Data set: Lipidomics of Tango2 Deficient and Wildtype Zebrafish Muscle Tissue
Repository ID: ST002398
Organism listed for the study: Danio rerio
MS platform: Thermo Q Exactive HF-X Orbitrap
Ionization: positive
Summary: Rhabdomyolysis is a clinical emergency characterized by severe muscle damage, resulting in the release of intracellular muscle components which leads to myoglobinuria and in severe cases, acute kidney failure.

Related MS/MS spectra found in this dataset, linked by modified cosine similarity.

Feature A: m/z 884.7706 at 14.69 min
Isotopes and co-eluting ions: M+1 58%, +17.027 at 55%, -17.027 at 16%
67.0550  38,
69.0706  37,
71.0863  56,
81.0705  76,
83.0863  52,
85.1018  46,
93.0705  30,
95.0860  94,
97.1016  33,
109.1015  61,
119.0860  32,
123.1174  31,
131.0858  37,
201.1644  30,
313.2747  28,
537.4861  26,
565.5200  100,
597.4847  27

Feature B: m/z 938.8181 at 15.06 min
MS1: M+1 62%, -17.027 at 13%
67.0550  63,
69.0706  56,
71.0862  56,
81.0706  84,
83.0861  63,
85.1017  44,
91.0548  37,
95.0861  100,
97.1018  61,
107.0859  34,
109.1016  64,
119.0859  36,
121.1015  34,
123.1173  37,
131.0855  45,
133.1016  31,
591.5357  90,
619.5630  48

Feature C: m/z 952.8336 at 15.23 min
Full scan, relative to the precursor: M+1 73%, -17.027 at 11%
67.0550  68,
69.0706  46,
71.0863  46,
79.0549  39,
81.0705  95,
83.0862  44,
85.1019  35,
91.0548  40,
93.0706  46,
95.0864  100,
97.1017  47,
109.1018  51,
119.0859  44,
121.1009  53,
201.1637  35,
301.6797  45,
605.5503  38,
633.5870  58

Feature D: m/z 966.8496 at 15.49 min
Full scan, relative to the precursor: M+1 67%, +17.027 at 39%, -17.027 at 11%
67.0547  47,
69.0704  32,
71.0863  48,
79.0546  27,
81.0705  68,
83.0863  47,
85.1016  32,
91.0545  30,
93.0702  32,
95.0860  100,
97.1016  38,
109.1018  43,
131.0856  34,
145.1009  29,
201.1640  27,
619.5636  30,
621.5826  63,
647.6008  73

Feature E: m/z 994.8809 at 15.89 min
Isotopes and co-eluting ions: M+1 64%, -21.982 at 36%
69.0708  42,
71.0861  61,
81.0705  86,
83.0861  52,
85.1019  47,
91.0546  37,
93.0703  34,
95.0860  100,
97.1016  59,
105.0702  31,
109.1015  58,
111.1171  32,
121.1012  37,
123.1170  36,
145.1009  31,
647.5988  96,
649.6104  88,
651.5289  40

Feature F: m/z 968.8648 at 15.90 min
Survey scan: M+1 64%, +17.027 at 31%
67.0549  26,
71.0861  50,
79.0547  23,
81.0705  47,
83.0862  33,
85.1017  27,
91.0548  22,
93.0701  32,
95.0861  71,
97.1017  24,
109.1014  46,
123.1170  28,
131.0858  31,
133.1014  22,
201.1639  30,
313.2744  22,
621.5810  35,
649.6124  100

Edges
E - B: 56.0629 (+C4H8)
B - A: 54.0474 (+C4H6)
C - B: 14.0156 (+CH2)
D - B: 28.0316 (+C2H4)
F - A: 84.0942 (+C6H12)

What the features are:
B: Assigned ions: 591.5357 C38H71O4+, 95.0861 C7H11+, 81.0706 C6H9+. Likely formula C60H104O6 ([M+NH4]+, ion C60H108NO6+). Class: Glycerolipids. Confidence 0.91.
E: Main product ions: 647.5988 C42H79O4+, 109.1015 C8H13+, 97.1016 C7H13+, 95.0860 C7H11+, 81.0705 C6H9+, 71.0861 C5H11+. The ion is C64H116NO6+. Confidence 0.99.
A: Tentative composition C56H102NO6+.
C: The ion is C61H110NO6+. Class: Glycerolipids.
D: Fragment formulas: 647.6008 C42H79O4+, 621.5826 C40H77O4+, 95.0860 C7H11+, 81.0705 C6H9+, 71.0863 C5H11+, 67.0547 C5H7+. Likely formula C62H108O6 ([M+NH4]+, ion C62H112NO6+). Confidence 0.97.
F: Level 3: TG 59:5 | C62H110O6 | [M+NH4]+. Only the total of carbons and double bonds is known.
